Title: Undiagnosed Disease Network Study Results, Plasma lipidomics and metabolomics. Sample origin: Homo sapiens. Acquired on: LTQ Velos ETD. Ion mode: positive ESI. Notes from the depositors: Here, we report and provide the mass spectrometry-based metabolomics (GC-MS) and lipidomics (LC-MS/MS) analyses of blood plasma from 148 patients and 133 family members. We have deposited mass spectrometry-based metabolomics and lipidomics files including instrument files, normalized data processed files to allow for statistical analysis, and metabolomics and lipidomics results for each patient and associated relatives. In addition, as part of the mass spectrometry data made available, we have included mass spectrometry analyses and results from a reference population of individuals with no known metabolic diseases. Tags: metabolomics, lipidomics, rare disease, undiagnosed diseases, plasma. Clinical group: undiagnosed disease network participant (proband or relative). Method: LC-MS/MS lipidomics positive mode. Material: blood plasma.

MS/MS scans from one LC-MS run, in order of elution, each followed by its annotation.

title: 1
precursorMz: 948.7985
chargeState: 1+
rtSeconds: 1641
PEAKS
	339.3085/5
	601.5681/100 "C44H73+"
	603.5477/67 "C43H71O+"
	625.5717/9 "C46H73+"
	627.5859/13 "C46H75+"
	649.5731/28
	651.5601/9
	913.8820/4
	931.8068/59
-> Ion C61H106NO6+, likely [M+NH4]+ of C61H102O6; structure open. Likely class: Glycerolipids.

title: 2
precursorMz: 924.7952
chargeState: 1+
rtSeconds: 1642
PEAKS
	93.0697/15 "C7H9+"
	95.0853/38 "C7H11+"
	107.0855/16 "C8H11+"
	109.1011/27 "C8H13+"
	121.1012/26 "C9H13+"
	123.1169/18 "C9H15+"
	133.1014/11 "C10H13+"
	135.1169/20 "C10H15+"
	149.1326/13 "C11H17+"
	163.1482/13 "C12H19+"
	263.2370/20 "C18H31O+"
	265.2530/13 "C18H33O+"
	289.2527/14 "C20H33O+"
	599.5046/28 "C39H67O4+"
	601.5193/65 "C39H69O4+"
	625.5196/57 "C41H69O4+"
	627.5353/100 "C41H71O4+"
	629.5500/14 "C41H73O4+"
-> [M+NH4]+ of TG 56:6, C59H102O6 (rule-based lipid annotation).

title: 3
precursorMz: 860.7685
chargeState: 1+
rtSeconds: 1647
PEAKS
	95.0853/24 "C7H11+"
	97.1010/7 "C7H13+"
	109.1011/16 "C8H13+"
	121.1012/10 "C9H13+"
	123.1168/11 "C9H15+"
	135.1168/9 "C10H15+"
	137.1325/6 "C10H17+"
	149.1325/6 "C11H17+"
	225.2216/8 "C15H29O+"
	245.2263/5 "C18H29+"
	263.2371/14 "C18H31O+"
	265.2529/14 "C18H33O+"
	561.4878/80 "C36H65O4+"
	563.5033/100 "C36H67O4+"
	575.5035/23 "C37H67O4+"
	587.5038/21 "C38H67O4+"
	589.5192/7 "C38H69O4+"
	601.5190/73 "C39H69O4+"
-> [M+NH4]+ of TG 51:3, C54H98O6 (rule-based lipid annotation). Sum composition; the individual chains are not resolved.

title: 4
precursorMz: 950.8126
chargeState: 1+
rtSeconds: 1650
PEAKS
	91.0540/22 "C7H7+"
	93.0697/21 "C7H9+"
	95.0853/48 "C7H11+"
	105.0698/19 "C8H9+"
	107.0855/19 "C8H11+"
	109.1011/33 "C8H13+"
	119.0856/25 "C9H11+"
	121.1012/34 "C9H13+"
	123.1168/18 "C9H15+"
	133.1013/25 "C10H13+"
	135.1170/30 "C10H15+"
	203.1796/20 "C15H23+"
	263.2368/19 "C18H31O+"
	265.2528/21 "C18H33O+"
	315.2685/21 "C22H35O+"
	601.5194/100 "C39H69O4+"
	651.5355/75 "C43H71O4+"
	653.5513/79 "C43H73O4+"
-> triacylglycerol; TG 58:7; C61H104O6; [M+NH4]+.

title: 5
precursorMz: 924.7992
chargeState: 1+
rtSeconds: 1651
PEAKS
	91.0540/30 "C7H7+"
	93.0697/31 "C7H9+"
	95.0853/73 "C7H11+"
	109.1011/48 "C8H13+"
	119.0856/31 "C9H11+"
	121.1012/51 "C9H13+"
	133.1013/35 "C10H13+"
	135.1169/46 "C10H15+"
	203.1795/30 "C15H23+"
	265.2529/47 "C18H33O+"
	339.2895/72 "C21H39O3+"
	575.5034/53 "C37H67O4+"
	577.5198/54 "C37H69O4+"
	601.5196/80 "C39H69O4+"
	603.5354/86 "C39H71O4+"
	625.5197/100 "C41H69O4+"
	627.5359/58 "C41H71O4+"
	651.5355/77 "C43H71O4+"
-> Level 3: TG 56:6 | C59H102O6 | [M+NH4]+.

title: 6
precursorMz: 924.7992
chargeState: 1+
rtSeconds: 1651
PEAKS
	575.5115/11
	577.5333/17 "C41H69O+"
	601.5411/35 "C36H73O6+"
	603.5433/46
	625.5438/35 "C41H71NO3+•"
	627.5425/12
	651.5491/26
	889.7972/7
	907.7751/100 "C59H103O6+ (loss of NH3)"
-> Ion formula C59H106NO6+; adduct and structure open. Likely class: Glycerolipids.

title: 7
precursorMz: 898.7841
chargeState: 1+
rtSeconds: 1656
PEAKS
	287.2339/6
	575.5317/9
	577.5067/100 "C36H67NO4+•"
	599.4994/15
	625.5538/17 "C42H73O3+"
	881.7806/53 "C57H103NO5+•"
-> Ion formula C57H104NO6+; adduct and structure open. Likely class: Glycerolipids.

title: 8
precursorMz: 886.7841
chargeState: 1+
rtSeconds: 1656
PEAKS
	93.0696/6 "C7H9+"
	95.0853/24 "C7H11+"
	97.1009/7 "C7H13+"
	109.1010/17 "C8H13+"
	121.1011/10 "C9H13+"
	123.1168/12 "C9H15+"
	135.1169/10 "C10H15+"
	137.1323/6 "C10H17+"
	149.1326/7 "C11H17+"
	263.2368/15 "C18H31O+"
	265.2535/7 "C18H33O+"
	337.2736/6 "C21H37O3+"
	587.5039/31 "C38H67O4+"
	589.5191/100 "C38H69O4+"
	591.5350/14 "C38H71O4+"
	599.5036/49 "C39H67O4+"
	601.5192/20 "C39H69O4+"
	606.6183/10 "C40H80NO2+"
-> triacylglycerol; TG 53:4; C56H100O6; [M+NH4]+. Only the total of carbons and double bonds is known.

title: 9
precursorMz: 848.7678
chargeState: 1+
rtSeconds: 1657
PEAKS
	95.0853/12 "C7H11+"
	97.1009/6 "C7H13+"
	109.1010/9 "C8H13+"
	111.1167/4 "C8H15+"
	121.1011/8 "C9H13+"
	123.1167/5 "C9H15+"
	135.1168/8 "C10H15+"
	149.1325/4 "C11H17+"
	211.2056/4 "C14H27O+"
	237.2212/6 "C16H29O+"
	239.2370/4 "C16H31O+"
	247.2418/5 "C18H31+"
	265.2526/15 "C18H33O+"
	549.4879/100 "C35H65O4+"
	575.5030/38 "C37H67O4+"
	577.5192/35 "C37H69O4+"
	603.5347/32 "C39H71O4+"
-> Level 3: TG 50:2 | C53H98O6 | [M+NH4]+.

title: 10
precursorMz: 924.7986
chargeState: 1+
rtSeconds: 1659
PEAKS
	91.0539/19 "C7H7+"
	95.0853/27 "C7H11+"
	105.0697/17 "C8H9+"
	109.1010/18 "C8H13+"
	119.0854/19 "C9H11+"
	121.1011/18 "C9H13+"
	131.0855/15 "C10H11+"
	133.1012/18 "C10H13+"
	135.1168/16 "C10H15+"
	203.1794/33 "C15H23+"
	265.2526/13 "C18H33O+"
	269.2261/18 "C20H29+"
	337.2741/17 "C21H37O3+"
	339.2892/25 "C21H39O3+"
	341.3051/20 "C21H41O3+"
	603.5347/100 "C39H71O4+"
	625.5204/21 "C41H69O4+"
	627.5347/15 "C41H71O4+"
-> triacylglycerol; TG 56:6; C59H102O6; [M+NH4]+. Only the total of carbons and double bonds is known.

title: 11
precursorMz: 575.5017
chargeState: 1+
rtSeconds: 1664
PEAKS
	93.0696/6 "C7H9+"
	95.0853/43 "C7H11+"
	97.1009/10 "C7H13+"
	107.0854/6 "C8H11+"
	109.1010/30 "C8H13+"
	121.1011/12 "C9H13+"
	123.1167/20 "C9H15+"
	133.1012/6 "C10H13+"
	135.1168/9 "C10H15+"
	137.1324/11 "C10H17+"
	149.1325/6 "C11H17+"
	161.1325/6 "C12H17+"
	163.1481/5 "C12H19+"
	175.1482/5 "C13H19+"
	239.2370/12 "C16H31O+"
	245.2262/6 "C18H29+"
	263.2368/22 "C18H31O+"
	575.5029/100 "precursor"
-> Ion formula C37H67O4+; adduct and structure open. Likely class: Glycerolipids.

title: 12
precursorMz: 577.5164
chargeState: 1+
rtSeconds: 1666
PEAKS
	93.0695/8 "C7H9+"
	95.0853/63 "C7H11+"
	97.1009/24 "C7H13+"
	107.0854/8 "C8H11+"
	109.1010/45 "C8H13+"
	111.1167/11 "C8H15+"
	121.1011/23 "C9H13+"
	123.1168/22 "C9H15+"
	135.1168/23 "C10H15+"
	137.1324/10 "C10H17+"
	149.1325/12 "C11H17+"
	151.1482/7 "C11H19+"
	163.1481/5 "C12H19+"
	165.1638/5 "C12H21+"
	239.2370/15 "C16H31O+"
	247.2421/10 "C18H31+"
	265.2529/19 "C18H33O+"
	577.5184/100 "precursor"
-> Ion formula C37H69O4+; adduct and structure open. Likely class: Glycerolipids.
